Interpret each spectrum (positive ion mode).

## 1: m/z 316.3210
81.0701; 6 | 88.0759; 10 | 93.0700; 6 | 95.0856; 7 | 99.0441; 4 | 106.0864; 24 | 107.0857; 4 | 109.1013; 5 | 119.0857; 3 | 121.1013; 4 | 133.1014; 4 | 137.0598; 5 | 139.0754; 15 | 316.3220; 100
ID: Ion formula C19H42NO2+; adduct and structure open. Eluted at 9.6 min.
Annotated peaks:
- 81.0701 C6H9+
- 93.0700 C7H9+
- 95.0856 C7H11+
- 107.0857 C8H11+
- 109.1013 C8H13+
- 316.3220 C19H42NO2+ (precursor)

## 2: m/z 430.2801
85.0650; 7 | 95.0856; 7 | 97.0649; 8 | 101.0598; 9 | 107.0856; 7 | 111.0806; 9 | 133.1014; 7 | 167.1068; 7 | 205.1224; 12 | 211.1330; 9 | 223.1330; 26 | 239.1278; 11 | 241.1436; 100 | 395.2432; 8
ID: Ion C22H40NO7+, likely [M+NH4]+ of C22H36O7; structure open. Eluted at 9.5 min.
Annotated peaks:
- 85.0650 C5H9O+
- 95.0856 C7H11+
- 97.0649 C6H9O+
- 101.0598 C5H9O2+
- 107.0856 C8H11+
- 111.0806 C7H11O+
- 167.1068 C10H15O2+
- 205.1224 C13H17O2+
- 211.1330 C12H19O3+
- 223.1330 C13H19O3+
- 239.1278 C13H19O4+
- 241.1436 C13H21O4+
- 395.2432 C22H35O6+ (H2O + NH3 lost)

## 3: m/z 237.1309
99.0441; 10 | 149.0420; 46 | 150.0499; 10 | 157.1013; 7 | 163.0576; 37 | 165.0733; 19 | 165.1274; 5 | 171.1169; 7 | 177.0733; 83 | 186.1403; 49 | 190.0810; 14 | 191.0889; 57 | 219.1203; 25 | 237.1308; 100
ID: Ion formula C14H21OS+; adduct and structure open. Eluted at 9.0 min.
Annotated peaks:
- 149.0420 C9H9S+ (C5H12O lost)
- 150.0499 C9H10S+•
- 157.1013 C12H13+ (C2H8OS lost)
- 163.0576 C10H11S+ (C4H10O lost)
- 165.0733 C10H13S+ (C4H8O lost)
- 165.1274 C11H17O+ (C3H4S lost)
- 171.1169 C13H15+ (CH6OS lost)
- 177.0733 C11H13S+ (C3H8O lost)
- 186.1403 C14H18+•
- 190.0810 C12H14S+•
- 191.0889 C12H15S+ (C2H6O lost)
- 219.1203 C14H19S+ (H2O lost)
- 237.1308 C14H21OS+ (precursor)

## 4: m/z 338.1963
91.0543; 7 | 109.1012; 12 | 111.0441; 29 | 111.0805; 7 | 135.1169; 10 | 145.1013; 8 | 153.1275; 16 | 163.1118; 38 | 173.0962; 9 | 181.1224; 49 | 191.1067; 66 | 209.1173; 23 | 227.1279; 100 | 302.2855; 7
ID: Ion C18H28NO5+, likely [M+NH4]+ of C18H24O5; structure open. Eluted at 9.6 min.
Annotated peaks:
- 91.0543 C7H7+
- 109.1012 C8H13+
- 111.0441 C6H7O2+
- 111.0805 C7H11O+
- 135.1169 C10H15+
- 145.1013 C11H13+
- 153.1275 C10H17O+
- 163.1118 C11H15O+
- 173.0962 C12H13O+
- 181.1224 C11H17O2+
- 191.1067 C12H15O2+
- 209.1173 C12H17O3+
- 227.1279 C12H19O4+

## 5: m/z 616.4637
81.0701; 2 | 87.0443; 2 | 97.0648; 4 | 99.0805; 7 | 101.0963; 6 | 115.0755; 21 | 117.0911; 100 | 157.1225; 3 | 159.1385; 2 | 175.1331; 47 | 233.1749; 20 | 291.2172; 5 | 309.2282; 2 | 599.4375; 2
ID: PPG (10), CC(O)COC(C)COC(C)COC(C)COC(C)COC(C)COC(C)COC(C)COC(C)COC(C)CO or a close isomer (C30H62O11, [M+NH4]+). Class: Organooxygen compounds. Eluted at 9.3 min.
Annotated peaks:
- 99.0805 C6H11O+
- 101.0963 C6H13O+
- 115.0755 C6H11O2+
- 117.0911 C6H13O2+
- 175.1331 C9H19O3+
- 233.1749 C12H25O4+
- 291.2172 C15H31O5+
Possible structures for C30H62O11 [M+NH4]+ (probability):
- PPG (10), CC(O)COC(C)COC(C)COC(C)COC(C)COC(C)COC(C)COC(C)COC(C)COC(C)CO, p=48%
- CC(O)COC(C)COC(C)COC(C)COC(C)COCC(C)OCC(C)OCC(C)OCC(C)OCC(C)O, p=10%
- something else, p=42%

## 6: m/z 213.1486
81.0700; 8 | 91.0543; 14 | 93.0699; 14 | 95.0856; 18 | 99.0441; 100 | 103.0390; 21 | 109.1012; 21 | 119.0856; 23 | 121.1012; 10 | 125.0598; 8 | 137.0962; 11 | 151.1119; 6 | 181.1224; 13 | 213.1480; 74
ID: Ion formula C12H21O3+; adduct and structure open. Eluted at 9.4 min.
Annotated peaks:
- 81.0700 C6H9+
- 91.0543 C7H7+
- 93.0699 C7H9+
- 95.0856 C7H11+
- 99.0441 C5H7O2+
- 103.0390 C4H7O3+
- 109.1012 C8H13+
- 119.0856 C9H11+ (C3H10O3 lost)
- 125.0598 C7H9O2+ (C5H12O lost)
- 137.0962 C9H13O+ (C3H8O2 lost)
- 151.1119 C10H15O+ (C2H6O2 lost)
- 181.1224 C11H17O2+ (CH4O lost)
- 213.1480 C12H21O3+ (precursor)

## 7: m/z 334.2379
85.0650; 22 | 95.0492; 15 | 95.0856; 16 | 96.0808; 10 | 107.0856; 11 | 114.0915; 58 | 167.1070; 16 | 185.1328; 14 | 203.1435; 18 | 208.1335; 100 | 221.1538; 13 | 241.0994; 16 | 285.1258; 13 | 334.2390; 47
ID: Ion formula C20H32NO3+; adduct and structure open. Eluted at 9.3 min.
Annotated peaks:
- 85.0650 C5H9O+
- 95.0492 C6H7O+
- 95.0856 C7H11+
- 96.0808 C6H10N+
- 107.0856 C8H11+
- 114.0915 C6H12NO+
- 167.1070 C10H15O2+
- 185.1328 C14H17+
- 203.1435 C14H19O+
- 208.1335 C12H18NO2+
- 221.1538 C14H21O2+
- 334.2390 C20H32NO3+ (precursor)

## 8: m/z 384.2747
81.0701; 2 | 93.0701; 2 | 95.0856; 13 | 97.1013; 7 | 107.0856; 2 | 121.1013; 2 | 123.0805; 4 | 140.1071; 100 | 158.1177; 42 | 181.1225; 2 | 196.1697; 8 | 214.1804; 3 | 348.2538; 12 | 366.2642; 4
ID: Ion C21H38NO5+, likely [M+H]+ of C21H37NO5; structure open. Eluted at 9.1 min.
Annotated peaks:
- 95.0856 C7H11+
- 97.1013 C7H13+
- 140.1071 C8H14NO+
- 158.1177 C8H16NO2+
- 196.1697 C12H22NO+
- 348.2538 C21H34NO3+ (2 H2O lost)
Possible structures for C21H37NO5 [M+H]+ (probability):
- O=C(O)CCCCCCCCCCCC(=O)NCC1CCC(C(=O)O)CC1 (in silico), p=12%
- something else, p=88%

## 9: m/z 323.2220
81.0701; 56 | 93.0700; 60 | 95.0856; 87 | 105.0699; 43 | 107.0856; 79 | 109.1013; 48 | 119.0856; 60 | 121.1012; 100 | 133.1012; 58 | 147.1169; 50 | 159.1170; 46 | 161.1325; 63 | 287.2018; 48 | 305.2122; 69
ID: Ion formula C19H31O4+; adduct and structure open. Eluted at 9.6 min.
Annotated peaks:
- 81.0701 C6H9+
- 93.0700 C7H9+
- 95.0856 C7H11+
- 105.0699 C8H9+
- 107.0856 C8H11+
- 109.1013 C8H13+
- 119.0856 C9H11+
- 147.1169 C11H15+
- 159.1170 C12H15+
- 161.1325 C12H17+
- 305.2122 C19H29O3+ (H2O lost)

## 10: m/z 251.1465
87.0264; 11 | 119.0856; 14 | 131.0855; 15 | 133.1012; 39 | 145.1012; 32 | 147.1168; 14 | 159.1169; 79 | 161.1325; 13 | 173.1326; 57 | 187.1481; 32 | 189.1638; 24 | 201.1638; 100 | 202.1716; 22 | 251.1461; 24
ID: Ion formula probably C15H23OS+. Eluted at 9.1 min.
Annotated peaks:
- 87.0264 C4H7S+
- 119.0856 C9H11+
- 131.0855 C10H11+
- 145.1012 C11H13+
- 147.1168 C11H15+
- 159.1169 C12H15+ (C3H8OS lost)
- 161.1325 C12H17+ (C3H6OS lost)
- 173.1326 C13H17+ (C2H6OS lost)
- 187.1481 C14H19+ (CH4OS lost)
- 189.1638 C14H21+ (CH2OS lost)
- 201.1638 C15H21+ (H2OS lost)
- 202.1716 C15H22+•
- 251.1461 C15H23OS+ (precursor)

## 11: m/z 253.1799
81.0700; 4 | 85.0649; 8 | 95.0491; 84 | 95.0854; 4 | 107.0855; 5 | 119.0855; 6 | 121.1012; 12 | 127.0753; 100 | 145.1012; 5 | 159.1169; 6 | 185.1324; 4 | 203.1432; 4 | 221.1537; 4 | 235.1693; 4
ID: Ion formula C15H25O3+; adduct and structure open. Eluted at 9.0 min.
Annotated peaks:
- 81.0700 C6H9+
- 85.0649 C5H9O+
- 95.0491 C6H7O+
- 107.0855 C8H11+
- 119.0855 C9H11+
- 127.0753 C7H11O2+
- 159.1169 C12H15+ (C3H10O3 lost)
- 203.1432 C14H19O+ (CH6O2 lost)
- 221.1537 C14H21O2+ (CH4O lost)

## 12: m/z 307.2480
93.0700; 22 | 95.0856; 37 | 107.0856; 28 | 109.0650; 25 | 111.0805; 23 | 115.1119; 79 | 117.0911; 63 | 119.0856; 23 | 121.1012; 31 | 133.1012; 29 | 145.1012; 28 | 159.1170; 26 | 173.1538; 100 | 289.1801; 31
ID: Ion C16H35O5+, likely [M+H]+ of C16H34O5; structure open. Eluted at 9.2 min.
Annotated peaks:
- 93.0700 C7H9+
- 95.0856 C7H11+
- 107.0856 C8H11+
- 109.0650 C7H9O+
- 111.0805 C7H11O+
- 115.1119 C7H15O+
- 117.0911 C6H13O2+
- 119.0856 C9H11+
- 145.1012 C11H13+
- 159.1170 C12H15+
- 173.1538 C10H21O2+
Possible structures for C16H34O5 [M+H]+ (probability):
- CCCCOCC(C)OCC(C)OCC(C)OCC(C)O, p=23%
- 2-[2-[2-(2-butoxypropoxy)propoxy]propoxy]propan-1-ol, CCCCOC(C)COC(C)COC(C)COC(C)CO, p=7%
- something else, p=70%

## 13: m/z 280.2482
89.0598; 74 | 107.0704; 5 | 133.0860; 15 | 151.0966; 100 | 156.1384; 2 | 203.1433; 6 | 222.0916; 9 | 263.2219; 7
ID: Ion C14H34NO4+, likely [M+NH4]+ of C14H30O4; structure open. Class: Organooxygen compounds. Eluted at 9.6 min.
Annotated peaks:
- 107.0704 C4H11O3+
- 151.0966 C6H15O4+
- 263.2219 C14H31O4+ (NH3 lost)
Possible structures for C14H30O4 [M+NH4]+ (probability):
- 2-[2-(2-octoxyethoxy)ethoxy]ethanol, CCCCCCCCOCCOCCOCCO, p=43%
- something else, p=57%

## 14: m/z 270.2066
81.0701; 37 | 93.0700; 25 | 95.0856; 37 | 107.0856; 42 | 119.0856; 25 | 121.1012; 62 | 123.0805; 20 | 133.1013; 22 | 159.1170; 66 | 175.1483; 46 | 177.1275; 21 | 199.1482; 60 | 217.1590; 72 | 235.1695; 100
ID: Ion C15H28NO3+, likely [M+NH4]+ of C15H24O3; structure open. Eluted at 9.3 min.
Annotated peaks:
- 81.0701 C6H9+
- 93.0700 C7H9+
- 95.0856 C7H11+
- 107.0856 C8H11+
- 119.0856 C9H11+
- 159.1170 C12H15+
- 175.1483 C13H19+ (C2H9NO3 lost)
- 177.1275 C12H17O+ (C3H11NO2 lost)
- 199.1482 C15H19+ (H9NO3 lost)
- 217.1590 C15H21O+ (2 H2O + NH3 lost)
- 235.1695 C15H23O2+ (H2O + NH3 lost)

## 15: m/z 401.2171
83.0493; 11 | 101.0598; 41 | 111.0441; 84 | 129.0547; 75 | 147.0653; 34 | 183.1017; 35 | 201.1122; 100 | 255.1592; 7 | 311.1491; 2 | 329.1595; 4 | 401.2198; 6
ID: Ion formula C20H33O8+; adduct and structure open. Class: Carboxylic acids and derivatives. Eluted at 9.6 min.
Annotated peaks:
- 83.0493 C5H7O+
- 101.0598 C5H9O2+
- 111.0441 C6H7O2+
- 129.0547 C6H9O3+
- 147.0653 C6H11O4+
- 183.1017 C10H15O3+
- 201.1122 C10H17O4+
- 255.1592 C14H23O4+
- 329.1595 C16H25O7+ (C4H8O lost)
- 401.2198 C20H33O8+ (precursor)

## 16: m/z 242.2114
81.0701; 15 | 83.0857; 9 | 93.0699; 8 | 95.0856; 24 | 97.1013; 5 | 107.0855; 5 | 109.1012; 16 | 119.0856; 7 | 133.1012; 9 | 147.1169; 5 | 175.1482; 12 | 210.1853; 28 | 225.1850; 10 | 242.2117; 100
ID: Ion formula C14H28NO2+; adduct and structure open. Eluted at 9.4 min.
Annotated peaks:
- 81.0701 C6H9+
- 83.0857 C6H11+
- 93.0699 C7H9+
- 95.0856 C7H11+
- 97.1013 C7H13+
- 107.0855 C8H11+
- 109.1012 C8H13+
- 119.0856 C9H11+
- 147.1169 C11H15+ (C3H13NO2 lost)
- 175.1482 C13H19+ (CH9NO2 lost)
- 210.1853 C13H24NO+ (CH4O lost)
- 225.1850 C14H25O2+ (NH3 lost)
- 242.2117 C14H28NO2+ (precursor)

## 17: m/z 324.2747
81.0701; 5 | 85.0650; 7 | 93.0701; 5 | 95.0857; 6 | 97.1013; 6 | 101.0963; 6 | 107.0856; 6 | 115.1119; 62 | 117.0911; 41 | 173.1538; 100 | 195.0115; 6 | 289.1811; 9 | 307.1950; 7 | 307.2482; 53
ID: Ion C16H38NO5+, likely [M+NH4]+ of C16H34O5; structure open. Class: Organooxygen compounds. Eluted at 9.3 min.
Annotated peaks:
- 81.0701 C6H9+
- 85.0650 C5H9O+
- 93.0701 C7H9+
- 95.0857 C7H11+
- 97.1013 C7H13+
- 101.0963 C6H13O+
- 107.0856 C8H11+
- 115.1119 C7H15O+
- 117.0911 C6H13O2+
- 173.1538 C10H21O2+
- 307.2482 C16H35O5+ (NH3 lost)
Possible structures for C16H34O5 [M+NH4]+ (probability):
- CCCCOCC(C)OCC(C)OCC(C)OCC(C)O, p=10%
- 3-[3-[3-(3-butoxypropoxy)propoxy]propoxy]propan-1-ol, CCCCOCCCOCCCOCCCOCCCO, p=4%
- something else, p=86%

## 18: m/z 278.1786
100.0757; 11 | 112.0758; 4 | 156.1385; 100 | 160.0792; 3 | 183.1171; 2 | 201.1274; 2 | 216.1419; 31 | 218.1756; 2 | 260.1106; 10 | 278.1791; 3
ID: Ion C13H28NO3S+, likely [M+H]+ of C13H27NO3S; structure open. Eluted at 9.6 min.
Annotated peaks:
- 100.0757 C5H10NO+
- 156.1385 C9H18NO+
- 216.1419 C11H22NOS+ (C2H6O2 lost)
- 278.1791 C13H28NO3S+ (precursor)
Possible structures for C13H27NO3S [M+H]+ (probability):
- CCCCN(CCCC)C(=O)SCCOCCO (in silico), p=12%
- something else, p=88%

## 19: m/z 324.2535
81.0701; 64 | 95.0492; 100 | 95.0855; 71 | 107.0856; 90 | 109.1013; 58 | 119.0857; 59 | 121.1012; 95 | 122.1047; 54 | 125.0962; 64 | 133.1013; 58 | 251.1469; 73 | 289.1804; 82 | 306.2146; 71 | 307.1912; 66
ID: Ion formula C19H34NO3+; adduct and structure open. Eluted at 9.5 min.
Annotated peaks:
- 81.0701 C6H9+
- 95.0492 C6H7O+
- 95.0855 C7H11+
- 107.0856 C8H11+
- 109.1013 C8H13+
- 119.0857 C9H11+
- 125.0962 C8H13O+

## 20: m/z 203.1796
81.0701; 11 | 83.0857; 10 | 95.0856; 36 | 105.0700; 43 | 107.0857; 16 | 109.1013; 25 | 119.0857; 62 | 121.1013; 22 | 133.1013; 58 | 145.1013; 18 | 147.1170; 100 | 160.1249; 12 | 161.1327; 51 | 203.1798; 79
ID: Ion formula C15H23+; adduct and structure open. Eluted at 9.2 min.
Annotated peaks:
- 81.0701 C6H9+
- 83.0857 C6H11+
- 95.0856 C7H11+
- 105.0700 C8H9+ (C7H14 lost)
- 107.0857 C8H11+ (C7H12 lost)
- 109.1013 C8H13+ (C7H10 lost)
- 119.0857 C9H11+ (C6H12 lost)
- 145.1013 C11H13+ (C4H10 lost)
- 147.1170 C11H15+ (C4H8 lost)
- 160.1249 C12H16+•
- 161.1327 C12H17+ (C3H6 lost)
- 203.1798 C15H23+ (precursor)

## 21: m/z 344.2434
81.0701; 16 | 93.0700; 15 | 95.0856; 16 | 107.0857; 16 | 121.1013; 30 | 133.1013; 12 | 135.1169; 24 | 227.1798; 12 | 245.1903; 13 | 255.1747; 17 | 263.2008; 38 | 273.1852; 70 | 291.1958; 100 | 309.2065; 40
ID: Ion C18H34NO5+, likely [M+NH4]+ of C18H30O5; structure open. Eluted at 9.1 min.
Annotated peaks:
- 81.0701 C6H9+
- 93.0700 C7H9+
- 95.0856 C7H11+
- 107.0857 C8H11+
- 135.1169 C10H15+
- 227.1798 C17H23+
- 245.1903 C17H25O+ (CH9NO4 lost)
- 255.1747 C18H23O+ (H11NO4 lost)
- 263.2008 C17H27O2+ (CH7NO3 lost)
- 273.1852 C18H25O2+ (H9NO3 lost)
- 291.1958 C18H27O3+ (2 H2O + NH3 lost)
- 309.2065 C18H29O4+ (H2O + NH3 lost)

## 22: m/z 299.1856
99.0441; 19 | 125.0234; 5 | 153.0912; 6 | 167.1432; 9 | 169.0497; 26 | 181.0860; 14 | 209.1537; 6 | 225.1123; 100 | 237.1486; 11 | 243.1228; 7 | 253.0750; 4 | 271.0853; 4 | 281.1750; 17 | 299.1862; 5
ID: Ion formula C16H27O5+; adduct and structure open. Eluted at 9.2 min.
Annotated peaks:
- 99.0441 C5H7O2+
- 125.0234 C6H5O3+
- 153.0912 C9H13O2+
- 167.1432 C11H19O+
- 169.0497 C8H9O4+
- 181.0860 C10H13O3+
- 209.1537 C13H21O2+ (C3H6O3 lost)
- 225.1123 C12H17O4+ (C4H10O lost)
- 237.1486 C14H21O3+ (C2H6O2 lost)
- 243.1228 C12H19O5+ (C4H8 lost)
- 281.1750 C16H25O4+ (H2O lost)
- 299.1862 C16H27O5+ (precursor)

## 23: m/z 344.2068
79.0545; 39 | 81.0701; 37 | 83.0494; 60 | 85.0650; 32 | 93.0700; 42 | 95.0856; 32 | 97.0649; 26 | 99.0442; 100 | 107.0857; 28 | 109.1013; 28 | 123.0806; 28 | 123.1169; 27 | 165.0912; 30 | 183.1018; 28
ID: Ion C17H30NO6+, likely [M+NH4]+ of C17H26O6; structure open. Eluted at 9.6 min.
Annotated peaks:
- 79.0545 C6H7+
- 81.0701 C6H9+
- 83.0494 C5H7O+
- 85.0650 C5H9O+
- 93.0700 C7H9+
- 95.0856 C7H11+
- 97.0649 C6H9O+
- 99.0442 C5H7O2+
- 107.0857 C8H11+
- 109.1013 C8H13+
- 123.1169 C9H15+
- 165.0912 C10H13O2+
- 183.1018 C10H15O3+

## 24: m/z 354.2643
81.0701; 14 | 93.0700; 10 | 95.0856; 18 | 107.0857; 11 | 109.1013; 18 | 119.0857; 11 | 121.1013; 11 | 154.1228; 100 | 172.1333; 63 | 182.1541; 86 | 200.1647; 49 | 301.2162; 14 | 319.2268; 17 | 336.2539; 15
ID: Ion formula C20H36NO4+; adduct and structure open. Eluted at 9.2 min.
Annotated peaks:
- 81.0701 C6H9+
- 93.0700 C7H9+
- 95.0856 C7H11+
- 107.0857 C8H11+
- 109.1013 C8H13+
- 119.0857 C9H11+
- 154.1228 C9H16NO+
- 172.1333 C9H18NO2+
- 182.1541 C11H20NO+
- 200.1647 C11H22NO2+
- 301.2162 C20H29O2+ (2 H2O + NH3 lost)
- 319.2268 C20H31O3+ (H2O + NH3 lost)
- 336.2539 C20H34NO3+ (H2O lost)

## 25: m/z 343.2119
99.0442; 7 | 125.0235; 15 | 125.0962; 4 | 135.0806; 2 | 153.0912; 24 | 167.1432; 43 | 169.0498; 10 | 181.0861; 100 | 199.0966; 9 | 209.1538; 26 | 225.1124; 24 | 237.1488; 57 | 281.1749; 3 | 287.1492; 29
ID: Ion C18H31O6+, likely [M+H]+ of C18H30O6; structure open. Eluted at 9.3 min.
Annotated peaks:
- 99.0442 C5H7O2+
- 125.0235 C6H5O3+
- 153.0912 C9H13O2+
- 167.1432 C11H19O+
- 169.0498 C8H9O4+
- 181.0861 C10H13O3+
- 199.0966 C10H15O4+
- 209.1538 C13H21O2+
- 225.1124 C12H17O4+
- 237.1488 C14H21O3+
- 287.1492 C14H23O6+ (C4H8 lost)

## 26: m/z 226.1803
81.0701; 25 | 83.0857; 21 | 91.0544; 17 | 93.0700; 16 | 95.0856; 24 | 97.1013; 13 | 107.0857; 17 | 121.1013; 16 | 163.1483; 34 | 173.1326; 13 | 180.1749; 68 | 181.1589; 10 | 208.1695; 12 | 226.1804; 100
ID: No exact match. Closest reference: Brassylic acid, O=C(O)CCCCCCCCCCCC(=O)O ([M+H-H2O]+ 227.1642), shifted by -0.9840 (+HN -O). Ion formula C13H24NO2+. Suggests O replaced by NH (such as acid to amide). The scaffold is a hypothesis. Eluted at 9.2 min.
Annotated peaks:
- 81.0701 C6H9+
- 83.0857 C6H11+
- 91.0544 C7H7+
- 93.0700 C7H9+
- 95.0856 C7H11+
- 97.1013 C7H13+
- 107.0857 C8H11+
- 163.1483 C12H19+ (CH5NO2 lost)
- 173.1326 C13H17+ (2 H2O + NH3 lost)
- 180.1749 C12H22N+ (CH2O2 lost)
- 181.1589 C12H21O+ (CH3NO lost)
- 208.1695 C13H22NO+ (H2O lost)
- 226.1804 C13H24NO2+ (precursor)

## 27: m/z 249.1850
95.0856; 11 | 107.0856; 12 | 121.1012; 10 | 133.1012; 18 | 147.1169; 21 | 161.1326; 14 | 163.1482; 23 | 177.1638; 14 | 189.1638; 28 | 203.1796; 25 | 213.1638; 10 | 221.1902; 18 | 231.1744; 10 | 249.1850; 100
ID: Ion formula C16H25O2+; adduct and structure open. Eluted at 9.1 min.
Annotated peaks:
- 95.0856 C7H11+
- 107.0856 C8H11+
- 147.1169 C11H15+
- 161.1326 C12H17+ (C4H8O2 lost)
- 163.1482 C12H19+ (C4H6O2 lost)
- 177.1638 C13H21+ (C3H4O2 lost)
- 189.1638 C14H21+ (C2H4O2 lost)
- 203.1796 C15H23+ (CH2O2 lost)
- 213.1638 C16H21+ (2 H2O lost)
- 221.1902 C15H25O+ (CO lost)
- 231.1744 C16H23O+ (H2O lost)
- 249.1850 C16H25O2+ (precursor)

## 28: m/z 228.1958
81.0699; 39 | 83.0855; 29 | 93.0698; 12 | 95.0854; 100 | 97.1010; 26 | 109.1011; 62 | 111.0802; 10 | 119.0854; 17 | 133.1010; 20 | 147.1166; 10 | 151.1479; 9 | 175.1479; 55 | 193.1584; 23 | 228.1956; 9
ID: Ion formula C13H26NO2+; adduct and structure open. Class: Fatty Acyls. Eluted at 9.4 min.
Annotated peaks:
- 81.0699 C6H9+
- 83.0855 C6H11+
- 93.0698 C7H9+
- 95.0854 C7H11+
- 97.1010 C7H13+
- 109.1011 C8H13+
- 111.0802 C7H11O+
- 119.0854 C9H11+
- 147.1166 C11H15+ (C2H11NO2 lost)
- 151.1479 C11H19+ (C2H7NO2 lost)
- 175.1479 C13H19+ (2 H2O + NH3 lost)
- 193.1584 C13H21O+ (H2O + NH3 lost)
- 228.1956 C13H26NO2+ (precursor)

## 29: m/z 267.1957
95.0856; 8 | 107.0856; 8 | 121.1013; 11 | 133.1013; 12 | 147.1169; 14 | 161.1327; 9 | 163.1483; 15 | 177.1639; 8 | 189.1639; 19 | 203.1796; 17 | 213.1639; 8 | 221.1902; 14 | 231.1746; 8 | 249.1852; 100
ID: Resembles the [M+H-H2O]+ spectrum of 12,15-dihydroxy-7-methyl-8-oxabicyclo[11.3.0]hexadeca-2,10-dien-9-one (CC1CCCC=CC2CC(O)CC2C(O)C=CC(=O)O1, m/z 263.1642); the precursor differs by +H4. Ion formula C16H27O3+. The link is tentative. Eluted at 9.1 min.
Annotated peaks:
- 95.0856 C7H11+
- 107.0856 C8H11+
- 147.1169 C11H15+
- 161.1327 C12H17+
- 163.1483 C12H19+
- 177.1639 C13H21+ (C3H6O3 lost)
- 189.1639 C14H21+ (C2H6O3 lost)
- 203.1796 C15H23+ (CH2O2 + H2O lost)
- 213.1639 C16H21+ (3 H2O lost)
- 221.1902 C15H25O+ (CH2O2 lost)
- 231.1746 C16H23O+ (2 H2O lost)
- 249.1852 C16H25O2+ (H2O lost)

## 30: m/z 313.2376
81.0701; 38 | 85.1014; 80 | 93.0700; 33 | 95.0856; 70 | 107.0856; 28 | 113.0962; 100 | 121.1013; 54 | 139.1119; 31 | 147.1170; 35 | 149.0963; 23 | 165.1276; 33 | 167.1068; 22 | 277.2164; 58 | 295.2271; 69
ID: Ion formula C18H33O4+; adduct and structure open. Eluted at 9.2 min.
Annotated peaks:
- 81.0701 C6H9+
- 85.1014 C6H13+
- 93.0700 C7H9+
- 95.0856 C7H11+
- 107.0856 C8H11+
- 113.0962 C7H13O+
- 139.1119 C9H15O+
- 147.1170 C11H15+
- 149.0963 C10H13O+
- 165.1276 C11H17O+
- 167.1068 C10H15O2+
- 277.2164 C18H29O2+ (2 H2O lost)
- 295.2271 C18H31O3+ (H2O lost)

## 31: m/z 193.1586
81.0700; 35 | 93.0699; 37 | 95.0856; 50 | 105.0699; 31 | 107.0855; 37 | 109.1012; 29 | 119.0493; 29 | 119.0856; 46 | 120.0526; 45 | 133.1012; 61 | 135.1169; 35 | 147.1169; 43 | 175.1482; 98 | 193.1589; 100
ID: Ion formula C13H21O+; adduct and structure open. May be an in-source fragment. Eluted at 9.4 min.
Annotated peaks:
- 81.0700 C6H9+
- 93.0699 C7H9+
- 95.0856 C7H11+ (C6H10O lost)
- 105.0699 C8H9+ (C5H12O lost)
- 107.0855 C8H11+ (C5H10O lost)
- 109.1012 C8H13+ (C5H8O lost)
- 119.0856 C9H11+ (C4H10O lost)
- 135.1169 C10H15+ (C3H6O lost)
- 147.1169 C11H15+ (C2H6O lost)
- 175.1482 C13H19+ (H2O lost)
- 193.1589 C13H21O+ (precursor)

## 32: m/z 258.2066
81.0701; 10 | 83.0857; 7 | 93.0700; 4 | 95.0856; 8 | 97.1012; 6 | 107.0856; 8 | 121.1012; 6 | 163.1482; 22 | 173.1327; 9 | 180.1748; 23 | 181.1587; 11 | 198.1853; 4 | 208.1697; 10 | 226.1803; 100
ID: Ion formula C14H28NO3+; adduct and structure open. Class: Fatty Acyls. Eluted at 9.2 min.
Annotated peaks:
- 81.0701 C6H9+
- 83.0857 C6H11+
- 95.0856 C7H11+
- 97.1012 C7H13+
- 107.0856 C8H11+
- 163.1482 C12H19+ (C2H9NO3 lost)
- 173.1327 C13H17+ (CH11NO3 lost)
- 180.1748 C12H22N+ (C2H6O3 lost)
- 181.1587 C12H21O+ (C2H7NO2 lost)
- 198.1853 C12H24NO+ (C2H4O2 lost)
- 208.1697 C13H22NO+ (CH6O2 lost)
- 226.1803 C13H24NO2+ (CH4O lost)

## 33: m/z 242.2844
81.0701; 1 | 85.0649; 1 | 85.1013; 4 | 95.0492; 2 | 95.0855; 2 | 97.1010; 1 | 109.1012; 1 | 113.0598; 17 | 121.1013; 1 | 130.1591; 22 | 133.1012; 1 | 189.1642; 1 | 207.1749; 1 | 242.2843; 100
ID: Ion formula C16H36N+; adduct and structure open. Class: Organonitrogen compounds. Eluted at 9.6 min.
Annotated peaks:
- 85.1013 C6H13+
- 130.1591 C8H20N+
- 242.2843 C16H36N+ (precursor)

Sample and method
Source given for the study: environmental samples
Instrument: Q Exactive
Study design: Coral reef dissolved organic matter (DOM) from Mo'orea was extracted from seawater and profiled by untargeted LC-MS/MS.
Method: Q Exactive LC-MS/MS, PPL extract
Material: seawater DOM (PPL extract)
Setting: coral reef, Mo'orea
Dataset: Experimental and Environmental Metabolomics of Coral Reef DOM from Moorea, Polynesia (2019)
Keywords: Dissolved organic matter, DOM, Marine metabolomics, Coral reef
